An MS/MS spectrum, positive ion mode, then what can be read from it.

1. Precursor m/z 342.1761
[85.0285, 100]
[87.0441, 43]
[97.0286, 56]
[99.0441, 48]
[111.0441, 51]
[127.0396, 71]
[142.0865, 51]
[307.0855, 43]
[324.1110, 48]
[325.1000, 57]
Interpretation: Ion formula C13H28NO9+; adduct and structure open. Estimated probability 0.98. Elutes at 0.9 min.
Peak assignments: 127.0396 C6H7O3+; 111.0441 C6H7O2+; 99.0441 C5H7O2+; 97.0286 C5H5O2+; 87.0441 C4H7O2+; 85.0285 C4H5O2+

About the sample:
Source given for the study: Ocean Environmental Samples
Acquired on: Q Exactive
This injection: method: Q Exactive LC-MS
Project: 220420 PlumesBlooms EnvMetabOrbi
Tags: Ocean
MassIVE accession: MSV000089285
